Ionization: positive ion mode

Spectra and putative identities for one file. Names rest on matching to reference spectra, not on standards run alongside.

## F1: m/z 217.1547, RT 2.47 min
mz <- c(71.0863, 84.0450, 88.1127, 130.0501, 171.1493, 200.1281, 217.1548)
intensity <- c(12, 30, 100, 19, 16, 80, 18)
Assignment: Likely formula C10H20N2O3 ([M+H]+, ion C10H21N2O3+). Class: Carboxylic acids and derivatives.
Peak formulas, by exact mass: 71.0863 C5H11+ (C5H10N2O3 lost) | 84.0450 C4H6NO+ (C6H15NO2 lost) | 88.1127 C5H14N+ (C5H7NO3 lost) | 130.0501 C5H8NO3+ (C5H13N lost) | 171.1493 C9H19N2O+ (CH2O2 lost) | 200.1281 C10H18NO3+ (NH3 lost) | 217.1548 C10H21N2O3+ (precursor)
Chance of each structure for C10H20N2O3 [M+H]+: 0.17 2-amino-5-oxo-5-(pentylamino)pentanoic acid, CCCCCNC(=O)CCC(N)C(=O)O | 0.08 CC(C)CCNC(=O)CCC(N)C(=O)O (in silico) | 0.05 2-amino-5-(2-methylbutylamino)-5-oxopentanoic acid, CCC(C)CNC(=O)CCC(N)C(=O)O (in silico) | 0.70 none of these

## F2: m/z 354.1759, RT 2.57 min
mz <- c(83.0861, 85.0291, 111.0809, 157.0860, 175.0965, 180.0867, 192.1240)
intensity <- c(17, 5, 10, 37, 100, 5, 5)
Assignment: Likely formula C14H24O9 ([M+NH4]+, ion C14H28NO9+).
Peak formulas, by exact mass: 83.0861 C6H11+ | 85.0291 C4H5O2+ | 111.0809 C7H11O+ | 157.0860 C8H13O3+ (C6H15NO6 lost) | 175.0965 C8H15O4+ (C6H13NO5 lost) | 180.0867 C6H14NO5+ (C8H14O4 lost) | 192.1240 C8H18NO4+ (C6H10O5 lost)
Chance of each structure for C14H24O9 [M+NH4]+: 0.20 O=C(O)CCCCCCC(=O)OC1OC(CO)C(O)C(O)C1O (in silico) | 0.80 none of these

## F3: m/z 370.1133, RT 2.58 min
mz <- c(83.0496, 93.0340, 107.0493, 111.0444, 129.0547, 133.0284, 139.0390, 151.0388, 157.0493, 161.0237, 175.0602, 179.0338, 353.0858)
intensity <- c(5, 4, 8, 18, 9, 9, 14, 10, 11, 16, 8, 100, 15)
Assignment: Likely formula C16H16O9 ([M+NH4]+, ion C16H20NO9+).
Peak formulas, by exact mass: 83.0496 C5H7O+ | 93.0340 C6H5O+ | 107.0493 C7H7O+ | 111.0444 C6H7O2+ | 129.0547 C6H9O3+ | 133.0284 C8H5O2+ | 139.0390 C7H7O3+ | 151.0388 C8H7O3+ | 157.0493 C7H9O4+ | 161.0237 C9H5O3+ | 175.0602 C7H11O5+ (C9H9NO4 lost) | 179.0338 C9H7O4+ (C7H13NO5 lost)
Chance of each structure for C16H16O9 [M+NH4]+: 0.18 Chlorogenoquinone (Not validated), O=C(C=CC1=CC(=O)C(=O)C=C1)OC1CC(O)(C(=O)O)CC(O)C1O | 0.82 none of these

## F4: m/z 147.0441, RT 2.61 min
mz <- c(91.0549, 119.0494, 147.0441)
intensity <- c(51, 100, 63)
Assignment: The ion is C9H7O2+.
Peak formulas, by exact mass: 91.0549 C7H7+ (C2O2 lost) | 119.0494 C8H7O+ (CO lost) | 147.0441 C9H7O2+ (precursor)

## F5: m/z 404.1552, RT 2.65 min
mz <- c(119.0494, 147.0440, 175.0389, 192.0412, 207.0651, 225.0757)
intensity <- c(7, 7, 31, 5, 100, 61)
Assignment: Likely formula C17H22O10 ([M+NH4]+, ion C17H26NO10+). Class: Organooxygen compounds.
Peak formulas, by exact mass: 119.0494 C8H7O+ | 147.0440 C9H7O2+ | 175.0389 C10H7O3+ | 207.0651 C11H11O4+ (C6H15NO6 lost) | 225.0757 C11H13O5+ (C6H13NO5 lost)
Chance of each structure for C17H22O10 [M+NH4]+: 0.44 Sinapic acid O-glucoside, COc1cc(C=CC(=O)O)cc(OC)c1OC1OC(CO)C(O)C(O)C1O | 0.40 Sinapoylhexoside, COc1cc(C=CC(=O)OC2OC(CO)C(O)C(O)C2O)cc(OC)c1O | 0.16 none of these

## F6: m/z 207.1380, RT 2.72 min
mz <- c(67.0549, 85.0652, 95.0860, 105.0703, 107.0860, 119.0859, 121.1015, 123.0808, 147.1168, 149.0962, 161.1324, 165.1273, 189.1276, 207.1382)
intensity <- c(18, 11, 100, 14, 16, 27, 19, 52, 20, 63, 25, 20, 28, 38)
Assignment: The ion is C13H19O2+.
Peak formulas, by exact mass: 67.0549 C5H7+ (C8H12O2 lost) | 85.0652 C5H9O+ (C8H10O lost) | 95.0860 C7H11+ (C6H8O2 lost) | 105.0703 C8H9+ (C5H10O2 lost) | 107.0860 C8H11+ (C5H8O2 lost) | 119.0859 C9H11+ (C4H8O2 lost) | 121.1015 C9H13+ (C4H6O2 lost) | 123.0808 C8H11O+ (C5H8O lost) | 147.1168 C11H15+ (C2H4O2 lost) | 149.0962 C10H13O+ (C3H6O lost) | 161.1324 C12H17+ (CH2O2 lost) | 165.1273 C11H17O+ (C2H2O lost) | 189.1276 C13H17O+ (H2O lost) | 207.1382 C13H19O2+ (precursor)
Chance of each structure for C13H18O2 [M+H]+: 0.08 4-Oxo-b-ionone, CC(=O)C=CC1=C(C)C(=O)CCC1(C)C | 0.05 3,5,5-trimethyl-4-[(E)-3-oxobut-1-enyl]cyclohex-2-en-1-one, CC(=O)C=CC1C(C)=CC(=O)CC1(C)C | 0.87 none of these

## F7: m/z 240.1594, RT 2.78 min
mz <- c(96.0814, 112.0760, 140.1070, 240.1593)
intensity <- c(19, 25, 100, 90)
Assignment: Likely formula C13H21NO3 ([M+H]+, ion C13H22NO3+).
Peak formulas, by exact mass: 96.0814 C6H10N+ (C7H12O3 lost) | 112.0760 C6H10NO+ (C7H12O2 lost) | 140.1070 C8H14NO+ (C5H8O2 lost) | 240.1593 C13H22NO3+ (precursor)
Chance of each structure for C13H21NO3 [M+H]+: 0.05 CC=C(C)C(=O)OC1CC2CC(O)C(C1)N2C | 0.05 Macrophylline, CC=C(C)C(=O)OCC1C(O)CN2CCCC12 | 0.04 3alpha-hydroxy-7beta-senecioyloxytropane, CC(C)=CC(=O)OC1CC2CC(O)CC1N2C | 0.86 none of these

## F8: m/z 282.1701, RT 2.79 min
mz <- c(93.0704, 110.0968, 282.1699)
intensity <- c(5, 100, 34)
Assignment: Likely formula C15H23NO4 ([M+H]+, ion C15H24NO4+).
Peak formulas, by exact mass: 93.0704 C7H9+ (C8H15NO4 lost) | 110.0968 C7H12N+ (C8H12O4 lost) | 282.1699 C15H24NO4+ (precursor)

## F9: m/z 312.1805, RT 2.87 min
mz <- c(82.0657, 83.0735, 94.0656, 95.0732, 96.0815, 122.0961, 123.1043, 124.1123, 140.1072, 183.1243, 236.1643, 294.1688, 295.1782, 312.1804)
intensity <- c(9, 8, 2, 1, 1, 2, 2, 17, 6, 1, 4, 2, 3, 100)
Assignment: Likely formula C16H25NO5 ([M+H]+, ion C16H26NO5+).
Peak formulas, by exact mass: 82.0657 C5H8N+ | 94.0656 C6H8N+ | 96.0815 C6H10N+ | 122.0961 C8H12N+ (C8H14O5 lost) | 124.1123 C8H14N+ (C8H12O5 lost) | 140.1072 C8H14NO+ (C8H12O4 lost) | 236.1643 C14H22NO2+ (C2H4O3 lost) | 295.1782 C16H25NO4+• | 312.1804 C16H26NO5+ (precursor)

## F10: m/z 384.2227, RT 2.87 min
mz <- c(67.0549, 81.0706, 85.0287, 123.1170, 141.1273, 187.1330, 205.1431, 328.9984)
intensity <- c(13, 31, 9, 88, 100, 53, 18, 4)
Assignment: Likely formula C16H30O9 ([M+NH4]+, ion C16H34NO9+).
Peak formulas, by exact mass: 67.0549 C5H7+ | 81.0706 C6H9+ | 85.0287 C4H5O2+ | 123.1170 C9H15+ | 141.1273 C9H17O+ | 187.1330 C10H19O3+ (C6H15NO6 lost) | 205.1431 C10H21O4+ (C6H13NO5 lost)

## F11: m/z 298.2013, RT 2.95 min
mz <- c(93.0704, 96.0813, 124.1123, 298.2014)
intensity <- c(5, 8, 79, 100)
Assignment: The ion is C16H28NO4+.
Peak formulas, by exact mass: 93.0704 C7H9+ | 96.0813 C6H10N+ | 124.1123 C8H14N+ (C8H14O4 lost) | 298.2014 C16H28NO4+ (precursor)

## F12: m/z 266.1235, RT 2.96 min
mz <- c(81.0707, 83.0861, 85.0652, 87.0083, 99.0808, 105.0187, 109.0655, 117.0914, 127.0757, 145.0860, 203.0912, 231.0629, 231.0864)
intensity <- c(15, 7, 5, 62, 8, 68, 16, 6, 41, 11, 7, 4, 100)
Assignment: Likely formula C10H16O7 ([M+NH4]+, ion C10H20NO7+).
Peak formulas, by exact mass: 81.0707 C6H9+ (C4H11NO7 lost) | 83.0861 C6H11+ (C4H9NO7 lost) | 85.0652 C5H9O+ (C5H11NO6 lost) | 87.0083 C3H3O3+ (C7H17NO4 lost) | 99.0808 C6H11O+ (C4H9NO6 lost) | 105.0187 C3H5O4+ (C7H15NO3 lost) | 109.0655 C7H9O+ (C3H11NO6 lost) | 117.0914 C6H13O2+ (C4H7NO5 lost) | 127.0757 C7H11O2+ (C3H9NO5 lost) | 145.0860 C7H13O3+ (C3H7NO4 lost) | 203.0912 C9H15O5+ (CH5NO2 lost) | 231.0864 C10H15O6+ (H2O + NH3 lost)

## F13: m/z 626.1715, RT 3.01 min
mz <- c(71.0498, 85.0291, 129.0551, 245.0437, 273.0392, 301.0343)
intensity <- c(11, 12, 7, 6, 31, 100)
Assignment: Likely formula C27H28O16 ([M+NH4]+, ion C27H32NO16+).
Peak formulas, by exact mass: 71.0498 C4H7O+ | 85.0291 C4H5O2+ | 129.0551 C6H9O3+ | 273.0392 C14H9O6+ | 301.0343 C15H9O7+

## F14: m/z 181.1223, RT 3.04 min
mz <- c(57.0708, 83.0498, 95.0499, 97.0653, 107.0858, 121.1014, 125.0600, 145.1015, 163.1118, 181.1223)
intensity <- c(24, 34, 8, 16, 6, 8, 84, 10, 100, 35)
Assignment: Likely formula C11H16O2 ([M+H]+, ion C11H17O2+).
Peak formulas, by exact mass: 57.0708 C4H9+ (C7H8O2 lost) | 83.0498 C5H7O+ (C6H10O lost) | 95.0499 C6H7O+ (C5H10O lost) | 97.0653 C6H9O+ (C5H8O lost) | 107.0858 C8H11+ (C3H6O2 lost) | 121.1014 C9H13+ (C2H4O2 lost) | 125.0600 C7H9O2+ (C4H8 lost) | 145.1015 C11H13+ (2 H2O lost) | 163.1118 C11H15O+ (H2O lost) | 181.1223 C11H17O2+ (precursor)
Chance of each structure for C11H16O2 [M+H]+: 0.10 3-methyl-1-(7-oxabicyclo[2.2.1]heptan-2-yl)but-2-en-1-one, CC(C)=CC(=O)C1CC2CCC1O2 | 0.06 2,2-dimethyl-5,6,7,8-tetrahydro-3H-chromen-4-one, CC1(C)CC(=O)C2=C(CCCC2)O1 | 0.03 CC(C)=CC(=O)CC1CCCC1=O (in silico) | 0.81 none of these

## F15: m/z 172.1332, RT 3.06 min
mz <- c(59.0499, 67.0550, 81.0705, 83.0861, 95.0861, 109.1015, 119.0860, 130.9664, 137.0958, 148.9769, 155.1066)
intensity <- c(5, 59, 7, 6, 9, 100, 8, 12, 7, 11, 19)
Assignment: Likely formula C9H14O2 ([M+NH4]+, ion C9H18NO2+).
Peak formulas, by exact mass: 59.0499 C3H7O+ (C6H11NO lost) | 67.0550 C5H7+ (C4H11NO2 lost) | 81.0705 C6H9+ (C3H9NO2 lost) | 83.0861 C6H11+ (C3H7NO2 lost) | 95.0861 C7H11+ (C2H7NO2 lost) | 109.1015 C8H13+ (CH5NO2 lost) | 119.0860 C9H11+ (2 H2O + NH3 lost) | 137.0958 C9H13O+ (H2O + NH3 lost) | 155.1066 C9H15O2+ (NH3 lost)

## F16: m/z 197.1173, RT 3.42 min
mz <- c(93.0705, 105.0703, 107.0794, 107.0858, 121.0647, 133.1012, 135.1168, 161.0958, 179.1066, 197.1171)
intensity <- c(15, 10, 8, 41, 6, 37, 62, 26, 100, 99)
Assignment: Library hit: Loliolide; C11H16O3; [M+H]+; CC1(C)CC(O)CC2(C)OC(=O)C=C12. Compound class: Organoheterocyclic compounds / Benzofurans.
Peak formulas, by exact mass: 93.0705 C7H9+ (C4H8O3 lost) | 105.0703 C8H9+ (C3H8O3 lost) | 107.0858 C8H11+ (C3H6O3 lost) | 121.0647 C8H9O+ (C3H8O2 lost) | 133.1012 C10H13+ (CH2O2 + H2O lost) | 135.1168 C10H15+ (CH2O3 lost) | 161.0958 C11H13O+ (2 H2O lost) | 179.1066 C11H15O2+ (H2O lost) | 197.1171 C11H17O3+ (precursor)

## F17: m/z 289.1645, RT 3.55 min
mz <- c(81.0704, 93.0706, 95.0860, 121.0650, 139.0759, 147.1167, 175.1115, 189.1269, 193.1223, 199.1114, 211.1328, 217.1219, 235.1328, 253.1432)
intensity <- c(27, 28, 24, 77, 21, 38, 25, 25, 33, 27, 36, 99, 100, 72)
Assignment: Likely formula C14H24O6 ([M+H]+, ion C14H25O6+).
Peak formulas, by exact mass: 81.0704 C6H9+ | 93.0706 C7H9+ (C7H16O6 lost) | 95.0860 C7H11+ (C7H14O6 lost) | 121.0650 C8H9O+ (C6H16O5 lost) | 139.0759 C8H11O2+ (C6H14O4 lost) | 147.1167 C11H15+ (C3H10O6 lost) | 175.1115 C12H15O+ (C2H10O5 lost) | 193.1223 C12H17O2+ (C2H8O4 lost) | 199.1114 C14H15O+ (H10O5 lost) | 211.1328 C12H19O3+ (C2H6O3 lost) | 235.1328 C14H19O3+ (3 H2O lost) | 253.1432 C14H21O4+ (2 H2O lost)
Chance of each structure for C14H24O6 [M+H]+: 0.30 3,10-dihydroxy-4,9-dimethyldodec-6-enedioic acid, CC(CC=CCC(C)C(O)CC(=O)O)C(O)CC(=O)O | 0.70 none of these

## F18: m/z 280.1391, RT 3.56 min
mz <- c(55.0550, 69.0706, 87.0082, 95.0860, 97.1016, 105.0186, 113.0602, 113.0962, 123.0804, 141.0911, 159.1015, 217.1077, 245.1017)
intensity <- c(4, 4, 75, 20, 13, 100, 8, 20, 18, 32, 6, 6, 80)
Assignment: Likely formula C11H18O7 ([M+NH4]+, ion C11H22NO7+).
Peak formulas, by exact mass: 55.0550 C4H7+ | 69.0706 C5H9+ | 87.0082 C3H3O3+ (C8H19NO4 lost) | 95.0860 C7H11+ (C4H11NO7 lost) | 97.1016 C7H13+ (C4H9NO7 lost) | 105.0186 C3H5O4+ (C8H17NO3 lost) | 113.0602 C6H9O2+ (C5H13NO5 lost) | 113.0962 C7H13O+ (C4H9NO6 lost) | 123.0804 C8H11O+ (C3H11NO6 lost) | 141.0911 C8H13O2+ (C3H9NO5 lost) | 159.1015 C8H15O3+ (C3H7NO4 lost) | 217.1077 C10H17O5+ (CH5NO2 lost)

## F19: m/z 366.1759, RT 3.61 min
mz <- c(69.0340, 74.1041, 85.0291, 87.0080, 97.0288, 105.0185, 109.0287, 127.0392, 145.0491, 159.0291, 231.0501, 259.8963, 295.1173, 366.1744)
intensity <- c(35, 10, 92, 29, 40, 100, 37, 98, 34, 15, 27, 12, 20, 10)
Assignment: Likely formula C15H24O9 ([M+NH4]+, ion C15H28NO9+).
Peak formulas, by exact mass: 69.0340 C4H5O+ | 85.0291 C4H5O2+ | 87.0080 C3H3O3+ | 97.0288 C5H5O2+ | 105.0185 C3H5O4+ | 109.0287 C6H5O2+ | 127.0392 C6H7O3+ | 145.0491 C6H9O4+ | 159.0291 C6H7O5+ | 366.1744 C15H28NO9+ (precursor)
Chance of each structure for C15H24O9 [M+NH4]+: 0.43 CCC=CCCOC1OC(COC(=O)CC(=O)O)C(O)C(O)C1O | 0.57 none of these

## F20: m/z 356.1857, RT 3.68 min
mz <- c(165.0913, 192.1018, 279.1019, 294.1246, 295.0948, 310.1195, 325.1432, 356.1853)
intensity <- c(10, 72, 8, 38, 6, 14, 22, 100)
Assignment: The ion is C21H26NO4+. Class: Protoberberine alkaloids and derivatives.
Peak formulas, by exact mass: 165.0913 C10H13O2+ (C11H13NO2 lost) | 192.1018 C11H14NO2+ (C10H12O2 lost) | 279.1019 C18H15O3+ (C3H11NO lost) | 356.1853 C21H26NO4+ (precursor)

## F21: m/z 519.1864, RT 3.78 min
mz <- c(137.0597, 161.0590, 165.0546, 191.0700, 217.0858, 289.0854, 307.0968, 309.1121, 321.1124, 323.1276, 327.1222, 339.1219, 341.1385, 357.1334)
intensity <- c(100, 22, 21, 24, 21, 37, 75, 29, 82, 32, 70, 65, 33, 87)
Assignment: The ion is C26H31O11+.
Peak formulas, by exact mass: 137.0597 C8H9O2+ | 165.0546 C9H9O3+ | 191.0700 C11H11O3+ | 217.0858 C13H13O3+ | 307.0968 C19H15O4+ | 309.1121 C19H17O4+ | 321.1124 C20H17O4+ (C6H14O7 lost) | 341.1385 C20H21O5+ (C6H10O6 lost) | 357.1334 C20H21O6+ (C6H10O5 lost)

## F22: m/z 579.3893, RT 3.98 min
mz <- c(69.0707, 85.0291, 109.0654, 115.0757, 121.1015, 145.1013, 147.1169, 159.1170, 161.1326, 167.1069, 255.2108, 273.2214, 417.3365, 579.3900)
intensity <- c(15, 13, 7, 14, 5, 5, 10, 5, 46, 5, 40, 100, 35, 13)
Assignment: Tentative: Timosaponin a1 (C33H54O8, [M+H]+), C1(C)CCC2(OC1)OC1CC3C4CCC5CC(OC6OC(CO)C(O)C(O)C6O)CCC5(C)C4CCC3(C)C1C2C, or a close isomer. Class: Steroids and steroid derivatives.
Peak formulas, by exact mass: 69.0707 C5H9+ | 85.0291 C4H5O2+ | 115.0757 C6H11O2+ | 121.1015 C9H13+ | 145.1013 C11H13+ | 147.1169 C11H15+ | 159.1170 C12H15+ | 161.1326 C12H17+ | 255.2108 C19H27+ | 273.2214 C19H29O+ | 579.3900 C33H55O8+ (precursor)

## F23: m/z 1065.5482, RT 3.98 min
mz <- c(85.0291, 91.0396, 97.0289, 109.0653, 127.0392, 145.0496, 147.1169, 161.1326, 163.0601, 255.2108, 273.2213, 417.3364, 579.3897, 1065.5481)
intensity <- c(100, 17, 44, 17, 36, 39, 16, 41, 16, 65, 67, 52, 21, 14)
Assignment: Level 3: related to the [M+H]+ ion of Shatavarin I, CC(CCC1(O)OC2CC3C4CCC5CC(OC6OC(CO)C(OC7OC(C)C(O)C(O)C7O)C(O)C6OC6OC(CO)C(O)C(O)C6O)CCC5(C)C4CCC3(C)C2C1C)COC1OC(CO)C(O)C(O)C1O, with -H2 (-2.0157 Da). Ion C51H85O23+, neutral C51H84O23. The formula is firmer than the structure.
Peak formulas, by exact mass: 85.0291 C4H5O2+ | 91.0396 C3H7O3+ | 97.0289 C5H5O2+ | 109.0653 C7H9O+ | 127.0392 C6H7O3+ | 145.0496 C6H9O4+ | 147.1169 C11H15+ | 161.1326 C12H17+ | 163.0601 C6H11O5+ | 255.2108 C19H27+ | 273.2213 C19H29O+ | 417.3364 C27H45O3+ | 1065.5481 C51H85O23+ (precursor)

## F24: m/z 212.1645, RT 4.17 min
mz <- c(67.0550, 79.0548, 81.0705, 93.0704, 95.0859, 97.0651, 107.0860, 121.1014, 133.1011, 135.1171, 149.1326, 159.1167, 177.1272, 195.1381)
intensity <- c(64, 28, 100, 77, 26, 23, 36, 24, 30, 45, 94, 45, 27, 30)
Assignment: The ion is C12H22NO2+.
Peak formulas, by exact mass: 67.0550 C5H7+ (C7H15NO2 lost) | 79.0548 C6H7+ (C6H15NO2 lost) | 81.0705 C6H9+ (C6H13NO2 lost) | 93.0704 C7H9+ (C5H13NO2 lost) | 95.0859 C7H11+ (C5H11NO2 lost) | 97.0651 C6H9O+ (C6H13NO lost) | 107.0860 C8H11+ (C4H11NO2 lost) | 121.1014 C9H13+ (C3H9NO2 lost) | 133.1011 C10H13+ (C2H9NO2 lost) | 135.1171 C10H15+ (C2H7NO2 lost) | 149.1326 C11H17+ (CH5NO2 lost) | 159.1167 C12H15+ (2 H2O + NH3 lost) | 177.1272 C12H17O+ (H2O + NH3 lost) | 195.1381 C12H19O2+ (NH3 lost)

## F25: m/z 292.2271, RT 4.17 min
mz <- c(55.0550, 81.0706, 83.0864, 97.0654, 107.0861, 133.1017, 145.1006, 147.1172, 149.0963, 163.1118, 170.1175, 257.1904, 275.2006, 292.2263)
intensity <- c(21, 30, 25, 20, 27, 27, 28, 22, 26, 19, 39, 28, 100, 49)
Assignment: The ion is C18H30NO2+.
Peak formulas, by exact mass: 55.0550 C4H7+ | 81.0706 C6H9+ | 83.0864 C6H11+ | 97.0654 C6H9O+ (C12H21NO lost) | 107.0861 C8H11+ (C10H19NO2 lost) | 133.1017 C10H13+ (C8H17NO2 lost) | 147.1172 C11H15+ (C7H15NO2 lost) | 149.0963 C10H13O+ (C8H17NO lost) | 163.1118 C11H15O+ (C7H15NO lost) | 170.1175 C9H16NO2+ (C9H14 lost) | 257.1904 C18H25O+ (H2O + NH3 lost) | 275.2006 C18H27O2+ (NH3 lost) | 292.2263 C18H30NO2+ (precursor)

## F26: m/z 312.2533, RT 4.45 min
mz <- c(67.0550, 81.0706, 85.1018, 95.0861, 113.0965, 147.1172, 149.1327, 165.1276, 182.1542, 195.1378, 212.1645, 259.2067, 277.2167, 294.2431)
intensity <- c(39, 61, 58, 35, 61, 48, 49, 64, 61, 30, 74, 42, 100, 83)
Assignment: The ion is C18H34NO3+.
Peak formulas, by exact mass: 67.0550 C5H7+ | 81.0706 C6H9+ | 85.1018 C6H13+ | 95.0861 C7H11+ | 113.0965 C7H13O+ (C11H21NO2 lost) | 147.1172 C11H15+ (C7H19NO3 lost) | 149.1327 C11H17+ (C7H17NO3 lost) | 165.1276 C11H17O+ (C7H17NO2 lost) | 182.1542 C11H20NO+ (C7H14O2 lost) | 195.1378 C12H19O2+ (C6H15NO lost) | 212.1645 C12H22NO2+ (C6H12O lost) | 259.2067 C18H27O+ (2 H2O + NH3 lost) | 277.2167 C18H29O2+ (H2O + NH3 lost) | 294.2431 C18H32NO2+ (H2O lost)

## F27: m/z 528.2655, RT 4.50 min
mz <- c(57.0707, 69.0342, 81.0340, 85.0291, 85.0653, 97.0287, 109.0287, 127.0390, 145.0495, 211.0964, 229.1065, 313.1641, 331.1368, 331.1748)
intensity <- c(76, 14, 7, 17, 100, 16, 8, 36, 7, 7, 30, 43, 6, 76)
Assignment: Likely formula C22H38O13 ([M+NH4]+, ion C22H42NO13+). Class: Saccharolipids.
Peak formulas, by exact mass: 57.0707 C4H9+ | 69.0342 C4H5O+ | 81.0340 C5H5O+ | 85.0291 C4H5O2+ | 85.0653 C5H9O+ | 97.0287 C5H5O2+ | 109.0287 C6H5O2+ | 127.0390 C6H7O3+ | 145.0495 C6H9O4+ | 211.0964 C11H15O4+

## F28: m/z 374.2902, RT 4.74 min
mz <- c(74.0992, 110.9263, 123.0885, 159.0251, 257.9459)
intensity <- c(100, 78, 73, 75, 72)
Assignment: Unknown.

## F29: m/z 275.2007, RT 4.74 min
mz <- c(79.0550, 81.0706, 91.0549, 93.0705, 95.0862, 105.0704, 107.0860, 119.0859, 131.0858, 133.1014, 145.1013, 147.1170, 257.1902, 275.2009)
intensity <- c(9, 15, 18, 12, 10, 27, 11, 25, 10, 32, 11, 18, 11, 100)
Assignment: The ion is C18H27O2+. Class: Fatty Acyls. Possibly formed in the source.
Peak formulas, by exact mass: 79.0550 C6H7+ (C12H20O2 lost) | 81.0706 C6H9+ (C12H18O2 lost) | 91.0549 C7H7+ (C11H20O2 lost) | 93.0705 C7H9+ (C11H18O2 lost) | 95.0862 C7H11+ (C11H16O2 lost) | 105.0704 C8H9+ (C10H18O2 lost) | 107.0860 C8H11+ (C10H16O2 lost) | 119.0859 C9H11+ (C9H16O2 lost) | 131.0858 C10H11+ (C8H16O2 lost) | 133.1014 C10H13+ (C8H14O2 lost) | 145.1013 C11H13+ (C7H14O2 lost) | 147.1170 C11H15+ (C7H12O2 lost) | 257.1902 C18H25O+ (H2O lost) | 275.2009 C18H27O2+ (precursor)

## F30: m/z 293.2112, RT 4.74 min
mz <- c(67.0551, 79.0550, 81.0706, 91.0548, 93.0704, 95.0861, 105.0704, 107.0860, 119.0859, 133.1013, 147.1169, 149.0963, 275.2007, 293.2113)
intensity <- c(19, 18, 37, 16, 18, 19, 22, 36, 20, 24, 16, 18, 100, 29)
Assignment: The ion is C18H29O3+. Class: Fatty Acyls.
Peak formulas, by exact mass: 67.0551 C5H7+ | 79.0550 C6H7+ | 81.0706 C6H9+ | 91.0548 C7H7+ | 93.0704 C7H9+ | 95.0861 C7H11+ (C11H18O3 lost) | 105.0704 C8H9+ (C10H20O3 lost) | 107.0860 C8H11+ (C10H18O3 lost) | 119.0859 C9H11+ (C9H18O3 lost) | 133.1013 C10H13+ (C8H16O3 lost) | 147.1169 C11H15+ (C7H14O3 lost) | 149.0963 C10H13O+ (C8H16O2 lost) | 275.2007 C18H27O2+ (H2O lost) | 293.2113 C18H29O3+ (precursor)

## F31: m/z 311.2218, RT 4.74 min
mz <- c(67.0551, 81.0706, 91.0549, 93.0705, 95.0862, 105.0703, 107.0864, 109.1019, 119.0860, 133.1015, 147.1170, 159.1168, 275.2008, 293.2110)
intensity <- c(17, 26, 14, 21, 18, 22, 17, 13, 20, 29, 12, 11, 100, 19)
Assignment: The ion is C18H31O4+. Class: Fatty Acyls.
Peak formulas, by exact mass: 67.0551 C5H7+ | 81.0706 C6H9+ | 91.0549 C7H7+ | 93.0705 C7H9+ | 95.0862 C7H11+ | 105.0703 C8H9+ | 107.0864 C8H11+ | 109.1019 C8H13+ | 119.0860 C9H11+ (C9H20O4 lost) | 133.1015 C10H13+ (C8H18O4 lost) | 147.1170 C11H15+ (C7H16O4 lost) | 159.1168 C12H15+ (C6H16O4 lost) | 275.2008 C18H27O2+ (2 H2O lost)

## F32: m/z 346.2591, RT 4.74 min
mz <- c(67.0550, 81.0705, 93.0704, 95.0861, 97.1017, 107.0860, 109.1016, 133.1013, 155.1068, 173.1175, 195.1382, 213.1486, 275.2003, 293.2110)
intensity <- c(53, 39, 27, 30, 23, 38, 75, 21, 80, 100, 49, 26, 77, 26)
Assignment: Likely formula C18H32O5 ([M+NH4]+, ion C18H36NO5+). Class: Fatty Acyls.
Peak formulas, by exact mass: 67.0550 C5H7+ | 81.0705 C6H9+ | 93.0704 C7H9+ | 95.0861 C7H11+ | 97.1017 C7H13+ | 107.0860 C8H11+ | 109.1016 C8H13+ | 133.1013 C10H13+ | 155.1068 C9H15O2+ (C9H21NO3 lost) | 173.1175 C9H17O3+ (C9H19NO2 lost) | 213.1486 C12H21O3+ (C6H15NO2 lost) | 293.2110 C18H29O3+ (2 H2O + NH3 lost)

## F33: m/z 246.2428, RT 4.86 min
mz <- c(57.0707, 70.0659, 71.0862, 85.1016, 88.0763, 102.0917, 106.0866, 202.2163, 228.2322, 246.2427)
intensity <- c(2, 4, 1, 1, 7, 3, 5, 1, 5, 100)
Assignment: The ion is C14H32NO2+.
Peak formulas, by exact mass: 57.0707 C4H9+ (C10H23NO2 lost) | 71.0862 C5H11+ (C9H21NO2 lost) | 85.1016 C6H13+ (C8H19NO2 lost) | 202.2163 C12H28NO+ (C2H4O lost) | 228.2322 C14H30NO+ (H2O lost) | 246.2427 C14H32NO2+ (precursor)
